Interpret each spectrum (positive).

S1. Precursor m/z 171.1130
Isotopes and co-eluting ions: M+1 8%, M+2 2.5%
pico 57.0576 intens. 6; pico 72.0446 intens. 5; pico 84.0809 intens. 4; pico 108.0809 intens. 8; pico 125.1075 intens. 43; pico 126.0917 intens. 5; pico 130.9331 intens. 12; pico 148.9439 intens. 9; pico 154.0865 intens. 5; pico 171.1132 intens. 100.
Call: Ion formula C8H15N2O2+; adduct and structure open. Class: Carboxylic acids and derivatives. (p = 0.99). RT 24.9 min. Energy setting: 53.
Peak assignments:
  72.0446 C3H6NO+
  84.0809 C5H10N+
  108.0809 C7H10N+
  125.1075 C7H13N2+
  126.0917 C7H12NO+
  154.0865 C8H12NO2+
  171.1132 precursor

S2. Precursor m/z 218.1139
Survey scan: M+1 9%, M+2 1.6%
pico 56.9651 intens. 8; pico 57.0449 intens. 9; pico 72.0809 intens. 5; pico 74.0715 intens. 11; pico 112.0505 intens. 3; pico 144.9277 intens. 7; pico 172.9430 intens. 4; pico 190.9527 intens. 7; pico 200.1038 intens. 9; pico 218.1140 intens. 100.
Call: Tentative composition C8H16N3O4+. (p = 0.78). RT 25.3 min. Energy setting: 53.
Peak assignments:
  57.0449 C2H5N2+
  72.0809 C4H10N+
  112.0505 C4H6N3O+
  200.1038 C8H14N3O3+
  218.1140 precursor

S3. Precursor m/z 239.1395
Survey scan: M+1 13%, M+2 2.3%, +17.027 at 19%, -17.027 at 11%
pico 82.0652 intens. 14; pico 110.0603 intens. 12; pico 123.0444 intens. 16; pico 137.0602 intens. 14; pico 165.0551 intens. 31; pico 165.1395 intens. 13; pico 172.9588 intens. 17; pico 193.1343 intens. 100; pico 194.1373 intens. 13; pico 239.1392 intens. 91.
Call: Ion formula C12H19N2O3+; adduct and structure open. (p = 0.98). RT 24.8 min. Energy setting: 53.
Peak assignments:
  82.0652 C5H8N+
  110.0603 C6H8NO+
  123.0444 C7H7O2+
  137.0602 C8H9O2+
  165.0551 C9H9O3+
  165.1395 C10H17N2+
  193.1343 C11H17N2O+
  239.1392 precursor

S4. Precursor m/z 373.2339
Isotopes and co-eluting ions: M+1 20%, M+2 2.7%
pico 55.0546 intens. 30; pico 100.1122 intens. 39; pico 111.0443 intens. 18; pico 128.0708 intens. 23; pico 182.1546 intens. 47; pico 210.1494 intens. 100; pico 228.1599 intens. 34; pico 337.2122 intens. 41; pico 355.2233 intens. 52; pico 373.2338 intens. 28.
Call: C18H33N2O6+; most likely C18H32N2O6 as [M+H]+. No structure assigned. (p = 0.98). RT 24.8 min. Energy setting: 53.
Peak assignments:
  55.0546 C4H7+
  100.1122 C6H14N+
  111.0443 C6H7O2+
  128.0708 C6H10NO2+
  182.1546 C11H20NO+
  210.1494 C12H20NO2+
  228.1599 C12H22NO3+
  337.2122 C18H29N2O4+
  355.2233 C18H31N2O5+
  373.2338 precursor
Chance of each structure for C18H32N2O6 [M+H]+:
  O=C(O)CCCCC(=O)NCCCCCCNC(=O)CCCCC(=O)O: 0.62
  none of these: 0.38

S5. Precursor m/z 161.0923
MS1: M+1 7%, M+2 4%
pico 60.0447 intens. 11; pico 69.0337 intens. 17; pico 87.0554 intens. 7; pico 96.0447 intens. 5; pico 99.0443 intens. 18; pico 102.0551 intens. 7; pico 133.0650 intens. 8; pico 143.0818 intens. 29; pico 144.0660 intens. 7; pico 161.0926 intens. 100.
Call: Ion formula C6H13N2O3+; adduct and structure open. (p = 0.99). RT 25.4 min. Energy setting: 53.
Peak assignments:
  60.0447 C2H6NO+
  69.0337 C4H5O+
  87.0554 C3H7N2O+
  96.0447 C5H6NO+
  99.0443 C5H7O2+
  102.0551 C4H8NO2+
  143.0818 C6H11N2O2+
  144.0660 C6H10NO3+
  161.0926 precursor

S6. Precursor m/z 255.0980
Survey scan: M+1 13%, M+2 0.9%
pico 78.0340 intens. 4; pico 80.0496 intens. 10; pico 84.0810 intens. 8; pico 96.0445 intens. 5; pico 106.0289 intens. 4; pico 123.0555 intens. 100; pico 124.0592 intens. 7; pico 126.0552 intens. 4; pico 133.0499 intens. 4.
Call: [M]+, C11H15N2O5, NC(=O)c1ccc[n+](C2OC(CO)C(O)C2O)c1, Nicotinamide riboside [level 2] Isomers are not excluded. Class: Organooxygen compounds. RT 24.9 min. Energy setting: 53.
Peak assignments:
  78.0340 C5H4N+
  80.0496 C5H6N+
  96.0445 C5H6NO+
  106.0289 C6H4NO+
  123.0555 C6H7N2O+

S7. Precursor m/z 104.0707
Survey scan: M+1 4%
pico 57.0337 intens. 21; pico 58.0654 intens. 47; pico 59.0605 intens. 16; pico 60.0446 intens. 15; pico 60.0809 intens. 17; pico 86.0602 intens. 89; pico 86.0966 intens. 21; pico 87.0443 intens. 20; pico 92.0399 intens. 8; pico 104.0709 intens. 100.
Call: C4H10NO2+; most likely C4H9NO2 as [M+H]+. No structure assigned. (p = 0.93). RT 24.9 min. Energy setting: 53.
Peak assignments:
  57.0337 C3H5O+
  58.0654 C3H8N+
  60.0446 C2H6NO+
  60.0809 C3H10N+
  86.0602 C4H8NO+
  87.0443 C4H7O2+
  104.0709 precursor

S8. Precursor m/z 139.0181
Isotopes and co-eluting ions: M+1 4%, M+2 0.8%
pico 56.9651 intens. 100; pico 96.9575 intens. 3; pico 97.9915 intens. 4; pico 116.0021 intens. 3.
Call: No annotation. RT 24.8 min. Energy setting: 53.

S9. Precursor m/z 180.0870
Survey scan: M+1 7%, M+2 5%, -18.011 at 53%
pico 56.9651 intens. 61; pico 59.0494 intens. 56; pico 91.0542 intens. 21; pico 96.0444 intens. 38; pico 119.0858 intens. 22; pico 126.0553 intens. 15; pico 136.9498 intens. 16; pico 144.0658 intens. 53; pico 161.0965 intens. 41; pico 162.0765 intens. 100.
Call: C6H14NO5+; most likely C6H13NO5 as [M+H]+. No structure assigned. (p = 0.98). RT 25.3 min. Energy setting: 53.
Peak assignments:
  59.0494 C3H7O+
  96.0444 C5H6NO+
  126.0553 C6H8NO2+
  144.0658 C6H10NO3+
  162.0765 C6H12NO4+

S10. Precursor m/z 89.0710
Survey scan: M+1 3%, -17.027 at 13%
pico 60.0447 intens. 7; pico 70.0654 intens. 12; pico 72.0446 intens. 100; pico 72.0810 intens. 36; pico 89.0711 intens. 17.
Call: C3H9N2O+; most likely C3H8N2O as [M+H]+. No structure assigned. (p = 1.00). RT 25.1 min. Energy setting: 53.
Peak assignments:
  60.0447 C2H6NO+
  72.0446 C3H6NO+
  89.0711 precursor
Chance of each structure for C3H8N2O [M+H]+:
  beta-alaninamide, NCCC(N)=O: 0.20
  none of these: 0.80

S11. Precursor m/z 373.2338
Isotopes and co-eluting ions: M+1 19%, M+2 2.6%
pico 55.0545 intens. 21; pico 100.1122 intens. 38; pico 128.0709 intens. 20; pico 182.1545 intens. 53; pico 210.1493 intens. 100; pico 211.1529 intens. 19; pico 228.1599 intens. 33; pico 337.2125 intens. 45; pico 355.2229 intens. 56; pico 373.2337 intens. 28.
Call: C18H33N2O6+; most likely C18H32N2O6 as [M+H]+. No structure assigned. (p = 0.98). RT 25.3 min. Energy setting: 53.
Peak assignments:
  55.0545 C4H7+
  100.1122 C6H14N+
  128.0709 C6H10NO2+
  182.1545 C11H20NO+
  210.1493 C12H20NO2+
  228.1599 C12H22NO3+
  337.2125 C18H29N2O4+
  355.2229 C18H31N2O5+
  373.2337 precursor
Chance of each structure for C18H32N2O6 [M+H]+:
  O=C(O)CCCCC(=O)NCCCCCCNC(=O)CCCCC(=O)O: 0.62
  none of these: 0.38

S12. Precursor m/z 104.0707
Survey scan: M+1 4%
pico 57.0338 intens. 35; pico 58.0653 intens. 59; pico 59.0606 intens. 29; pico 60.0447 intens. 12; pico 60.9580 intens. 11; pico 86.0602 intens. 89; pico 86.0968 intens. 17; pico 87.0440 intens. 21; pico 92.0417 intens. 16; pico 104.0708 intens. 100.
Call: C4H10NO2+; most likely C4H9NO2 as [M+H]+. No structure assigned. (p = 0.94). RT 25.2 min. Energy setting: 53.
Peak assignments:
  57.0338 C3H5O+
  58.0653 C3H8N+
  60.0447 C2H6NO+
  86.0602 C4H8NO+
  87.0440 C4H7O2+
  104.0708 precursor

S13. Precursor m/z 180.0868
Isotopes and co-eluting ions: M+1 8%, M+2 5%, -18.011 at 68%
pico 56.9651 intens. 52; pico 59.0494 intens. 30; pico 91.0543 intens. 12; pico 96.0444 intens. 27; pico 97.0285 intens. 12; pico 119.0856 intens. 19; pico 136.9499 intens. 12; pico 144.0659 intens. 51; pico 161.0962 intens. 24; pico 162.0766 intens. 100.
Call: C6H14NO5+; most likely C6H13NO5 as [M+H]+. No structure assigned. (p = 0.98). RT 24.9 min. Energy setting: 53.
Peak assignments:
  59.0494 C3H7O+
  96.0444 C5H6NO+
  97.0285 C5H5O2+
  144.0659 C6H10NO3+
  162.0766 C6H12NO4+

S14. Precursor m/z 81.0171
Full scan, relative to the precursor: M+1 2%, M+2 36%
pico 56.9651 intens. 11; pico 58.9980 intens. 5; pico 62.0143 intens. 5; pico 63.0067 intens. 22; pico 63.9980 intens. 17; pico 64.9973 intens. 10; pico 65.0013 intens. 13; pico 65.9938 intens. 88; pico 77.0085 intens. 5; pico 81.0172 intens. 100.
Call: Unknown. RT 25.1 min. Energy setting: 53.

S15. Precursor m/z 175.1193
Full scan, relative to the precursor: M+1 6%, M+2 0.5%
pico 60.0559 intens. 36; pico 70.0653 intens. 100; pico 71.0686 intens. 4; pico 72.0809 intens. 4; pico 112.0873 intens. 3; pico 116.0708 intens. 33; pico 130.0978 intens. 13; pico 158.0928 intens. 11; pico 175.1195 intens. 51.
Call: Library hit: Arginine; C6H14N4O2; [M+H]+; N=C(N)NCCCC(N)C(=O)O. A positional isomer or stereoisomer could give the same spectrum. Belongs to Organic acids and derivatives > Carboxylic acids and derivatives. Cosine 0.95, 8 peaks. RT 25.1 min. Energy setting: 53.
Peak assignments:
  70.0653 C4H8N+
  72.0809 C4H10N+
  112.0873 C5H10N3+
  116.0708 C5H10NO2+
  130.0978 C5H12N3O+
  158.0928 C6H12N3O2+
  175.1195 precursor

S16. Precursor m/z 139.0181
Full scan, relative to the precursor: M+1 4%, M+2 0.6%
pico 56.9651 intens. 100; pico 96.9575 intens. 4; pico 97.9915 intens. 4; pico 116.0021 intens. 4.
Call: No annotation. RT 25.1 min. Energy setting: 53.

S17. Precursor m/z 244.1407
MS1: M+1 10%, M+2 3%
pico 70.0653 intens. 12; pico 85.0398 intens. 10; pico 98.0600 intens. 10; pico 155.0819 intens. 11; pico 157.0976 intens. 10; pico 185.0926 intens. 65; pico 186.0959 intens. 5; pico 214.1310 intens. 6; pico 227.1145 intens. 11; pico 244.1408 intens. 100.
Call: C9H18N5O3+; most likely C9H17N5O3 as [M+H]+. No structure assigned. Class: Carboxylic acids and derivatives. (p = 0.96). RT 25.3 min. Energy setting: 53.
Peak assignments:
  70.0653 C4H8N+
  85.0398 C3H5N2O+
  98.0600 C5H8NO+
  155.0819 C7H11N2O2+
  157.0976 C7H13N2O2+
  185.0926 C8H13N2O3+
  214.1310 C8H16N5O2+
  227.1145 C9H15N4O3+
  244.1408 precursor

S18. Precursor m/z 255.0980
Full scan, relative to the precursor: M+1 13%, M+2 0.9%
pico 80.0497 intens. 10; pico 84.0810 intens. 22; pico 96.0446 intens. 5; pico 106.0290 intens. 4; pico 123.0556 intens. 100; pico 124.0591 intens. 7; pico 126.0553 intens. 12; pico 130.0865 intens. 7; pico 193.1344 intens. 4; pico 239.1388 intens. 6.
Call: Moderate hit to Nicotinamide riboside, NC(=O)c1ccc[n+](C2OC(CO)C(O)C2O)c1; C11H15N2O5 as [M]+. The formula is firmer than the structure. Belongs to Organic oxygen compounds > Organooxygen compounds. RT 25.4 min. Energy setting: 53.
Peak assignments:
  80.0497 C5H6N+
  96.0446 C5H6NO+
  106.0290 C6H4NO+
  123.0556 C6H7N2O+

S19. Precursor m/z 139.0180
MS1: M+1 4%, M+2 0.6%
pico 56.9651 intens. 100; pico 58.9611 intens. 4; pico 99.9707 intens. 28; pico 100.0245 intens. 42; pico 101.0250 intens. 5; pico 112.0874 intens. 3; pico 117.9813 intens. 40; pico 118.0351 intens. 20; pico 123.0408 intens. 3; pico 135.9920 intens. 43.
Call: Not annotated. RT 25.3 min. Energy setting: 53.

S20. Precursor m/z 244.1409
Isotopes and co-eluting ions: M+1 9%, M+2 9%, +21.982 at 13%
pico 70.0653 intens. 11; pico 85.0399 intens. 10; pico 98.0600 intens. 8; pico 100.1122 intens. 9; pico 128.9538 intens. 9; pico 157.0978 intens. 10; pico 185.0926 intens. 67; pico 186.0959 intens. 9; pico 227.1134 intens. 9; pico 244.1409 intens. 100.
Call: C9H18N5O3+; most likely C9H17N5O3 as [M+H]+. No structure assigned. Class: Carboxylic acids and derivatives. (p = 0.93). RT 24.8 min. Energy setting: 53.
Peak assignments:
  70.0653 C4H8N+
  85.0399 C3H5N2O+
  98.0600 C5H8NO+
  100.1122 C6H14N+
  157.0978 C7H13N2O2+
  185.0926 C8H13N2O3+
  227.1134 C9H15N4O3+
  244.1409 precursor

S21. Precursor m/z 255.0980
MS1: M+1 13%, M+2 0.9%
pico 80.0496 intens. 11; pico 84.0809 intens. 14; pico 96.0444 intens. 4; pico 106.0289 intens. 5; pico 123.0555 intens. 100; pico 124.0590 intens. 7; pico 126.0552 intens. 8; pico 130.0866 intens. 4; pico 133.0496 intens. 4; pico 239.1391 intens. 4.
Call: C11H15N2O5, [M]+: Nicotinamide riboside or an isomer (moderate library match). [n+]1(C2OC(CO)C(O)C2O)cccc(C(N)=O)c1. Class: Organic oxygen compounds > Organooxygen compounds. RT 25.2 min. Energy setting: 53.
Peak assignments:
  80.0496 C5H6N+
  96.0444 C5H6NO+
  106.0289 C6H4NO+
  123.0555 C6H7N2O+

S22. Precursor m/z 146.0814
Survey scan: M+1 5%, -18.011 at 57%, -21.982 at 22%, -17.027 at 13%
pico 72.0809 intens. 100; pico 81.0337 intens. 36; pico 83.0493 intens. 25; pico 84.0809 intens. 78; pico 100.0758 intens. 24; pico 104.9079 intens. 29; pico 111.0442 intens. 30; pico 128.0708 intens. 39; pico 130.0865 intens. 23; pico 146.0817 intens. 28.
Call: Tentative composition C6H12NO3+. (p = 0.81). RT 25.1 min. Energy setting: 53.
Peak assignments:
  72.0809 C4H10N+
  81.0337 C5H5O+
  83.0493 C5H7O+
  84.0809 C5H10N+
  100.0758 C5H10NO+
  111.0442 C6H7O2+
  128.0708 C6H10NO2+
  146.0817 precursor

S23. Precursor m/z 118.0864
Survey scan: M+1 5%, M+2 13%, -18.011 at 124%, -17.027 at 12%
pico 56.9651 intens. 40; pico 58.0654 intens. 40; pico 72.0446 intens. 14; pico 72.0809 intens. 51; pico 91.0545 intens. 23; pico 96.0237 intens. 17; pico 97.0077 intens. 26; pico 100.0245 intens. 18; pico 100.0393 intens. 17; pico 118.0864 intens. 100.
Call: Ion formula C5H12NO2+; adduct and structure open. (p = 1.00). RT 25.3 min. Energy setting: 53.
Peak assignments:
  58.0654 C3H8N+
  72.0446 C3H6NO+
  72.0809 C4H10N+
  118.0864 precursor

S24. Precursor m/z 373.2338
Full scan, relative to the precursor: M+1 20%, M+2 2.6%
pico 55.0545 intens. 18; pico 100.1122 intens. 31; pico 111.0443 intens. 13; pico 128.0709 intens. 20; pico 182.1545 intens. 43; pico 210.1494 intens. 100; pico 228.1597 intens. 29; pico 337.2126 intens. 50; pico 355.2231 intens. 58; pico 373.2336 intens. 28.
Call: C18H33N2O6+; most likely C18H32N2O6 as [M+H]+. No structure assigned. (p = 0.98). RT 25.2 min. Energy setting: 53.
Peak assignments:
  55.0545 C4H7+
  100.1122 C6H14N+
  111.0443 C6H7O2+
  128.0709 C6H10NO2+
  182.1545 C11H20NO+
  210.1494 C12H20NO2+
  228.1597 C12H22NO3+
  337.2126 C18H29N2O4+
  355.2231 C18H31N2O5+
  373.2336 precursor
Chance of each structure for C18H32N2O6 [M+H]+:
  O=C(O)CCCCC(=O)NCCCCCCNC(=O)CCCCC(=O)O: 0.62
  none of these: 0.38

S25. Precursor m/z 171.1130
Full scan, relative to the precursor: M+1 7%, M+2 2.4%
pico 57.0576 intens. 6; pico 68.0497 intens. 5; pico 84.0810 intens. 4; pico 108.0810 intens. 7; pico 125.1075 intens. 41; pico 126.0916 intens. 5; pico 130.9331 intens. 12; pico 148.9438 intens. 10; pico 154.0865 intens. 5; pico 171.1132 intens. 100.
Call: Ion formula C8H15N2O2+; adduct and structure open. Class: Carboxylic acids and derivatives. (p = 0.99). RT 25.3 min. Energy setting: 53.
Peak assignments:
  68.0497 C4H6N+
  84.0810 C5H10N+
  108.0810 C7H10N+
  125.1075 C7H13N2+
  126.0916 C7H12NO+
  154.0865 C8H12NO2+
  171.1132 precursor

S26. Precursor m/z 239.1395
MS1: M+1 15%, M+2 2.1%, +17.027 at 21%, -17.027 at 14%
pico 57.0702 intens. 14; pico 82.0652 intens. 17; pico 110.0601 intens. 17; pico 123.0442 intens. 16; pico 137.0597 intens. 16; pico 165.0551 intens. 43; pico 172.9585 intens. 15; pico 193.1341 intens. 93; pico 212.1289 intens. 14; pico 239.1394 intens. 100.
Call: Ion formula C12H19N2O3+; adduct and structure open. (p = 0.98). RT 25.2 min. Energy setting: 53.
Peak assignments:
  57.0702 C4H9+
  82.0652 C5H8N+
  110.0601 C6H8NO+
  123.0442 C7H7O2+
  137.0597 C8H9O2+
  165.0551 C9H9O3+
  193.1341 C11H17N2O+
  212.1289 C11H18NO3+
  239.1394 precursor

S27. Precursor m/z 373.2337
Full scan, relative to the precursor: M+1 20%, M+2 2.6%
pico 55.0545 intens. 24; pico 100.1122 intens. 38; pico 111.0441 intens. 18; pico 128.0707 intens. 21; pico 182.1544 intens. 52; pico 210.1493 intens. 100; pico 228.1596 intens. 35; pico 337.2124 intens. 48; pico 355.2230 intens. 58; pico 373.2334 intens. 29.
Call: C18H33N2O6+; most likely C18H32N2O6 as [M+H]+. No structure assigned. (p = 0.98). RT 25.0 min. Energy setting: 53.
Peak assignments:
  55.0545 C4H7+
  100.1122 C6H14N+
  111.0441 C6H7O2+
  128.0707 C6H10NO2+
  182.1544 C11H20NO+
  210.1493 C12H20NO2+
  228.1596 C12H22NO3+
  337.2124 C18H29N2O4+
  355.2230 C18H31N2O5+
  373.2334 precursor
Chance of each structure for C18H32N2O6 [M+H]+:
  O=C(O)CCCCC(=O)NCCCCCCNC(=O)CCCCC(=O)O: 0.62
  none of these: 0.38

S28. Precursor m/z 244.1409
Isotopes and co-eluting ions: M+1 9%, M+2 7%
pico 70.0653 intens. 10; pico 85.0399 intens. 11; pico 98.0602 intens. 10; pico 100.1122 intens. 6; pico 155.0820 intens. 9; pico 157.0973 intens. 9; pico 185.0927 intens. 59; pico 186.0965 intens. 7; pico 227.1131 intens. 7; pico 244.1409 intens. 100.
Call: C9H18N5O3+; most likely C9H17N5O3 as [M+H]+. No structure assigned. Class: Carboxylic acids and derivatives. (p = 0.95). RT 25.1 min. Energy setting: 53.
Peak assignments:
  70.0653 C4H8N+
  85.0399 C3H5N2O+
  98.0602 C5H8NO+
  100.1122 C6H14N+
  155.0820 C7H11N2O2+
  157.0973 C7H13N2O2+
  185.0927 C8H13N2O3+
  244.1409 precursor

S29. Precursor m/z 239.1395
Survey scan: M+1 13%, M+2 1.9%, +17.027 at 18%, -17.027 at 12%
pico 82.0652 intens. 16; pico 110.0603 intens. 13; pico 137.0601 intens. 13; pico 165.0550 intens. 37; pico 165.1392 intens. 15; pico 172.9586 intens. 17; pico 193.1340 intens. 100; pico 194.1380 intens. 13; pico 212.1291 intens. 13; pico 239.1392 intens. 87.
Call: Ion formula C12H19N2O3+; adduct and structure open. (p = 0.98). RT 25.0 min. Energy setting: 53.
Peak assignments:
  82.0652 C5H8N+
  110.0603 C6H8NO+
  137.0601 C8H9O2+
  165.0550 C9H9O3+
  165.1392 C10H17N2+
  193.1340 C11H17N2O+
  212.1291 C11H18NO3+
  239.1392 precursor

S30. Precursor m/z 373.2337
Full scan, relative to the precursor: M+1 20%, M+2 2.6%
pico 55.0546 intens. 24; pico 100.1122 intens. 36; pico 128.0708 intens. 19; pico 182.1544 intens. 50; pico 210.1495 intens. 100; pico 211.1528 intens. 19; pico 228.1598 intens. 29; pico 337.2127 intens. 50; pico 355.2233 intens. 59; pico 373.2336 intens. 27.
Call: C18H33N2O6+; most likely C18H32N2O6 as [M+H]+. No structure assigned. (p = 0.98). RT 25.0 min. Energy setting: 53.
Peak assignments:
  55.0546 C4H7+
  100.1122 C6H14N+
  128.0708 C6H10NO2+
  182.1544 C11H20NO+
  210.1495 C12H20NO2+
  228.1598 C12H22NO3+
  337.2127 C18H29N2O4+
  355.2233 C18H31N2O5+
  373.2336 precursor
Chance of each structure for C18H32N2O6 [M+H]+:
  O=C(O)CCCCC(=O)NCCCCCCNC(=O)CCCCC(=O)O: 0.62
  none of these: 0.38

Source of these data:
Study organism: Mus musculus
Acquired on: Thermo Q Exactive Orbitrap
This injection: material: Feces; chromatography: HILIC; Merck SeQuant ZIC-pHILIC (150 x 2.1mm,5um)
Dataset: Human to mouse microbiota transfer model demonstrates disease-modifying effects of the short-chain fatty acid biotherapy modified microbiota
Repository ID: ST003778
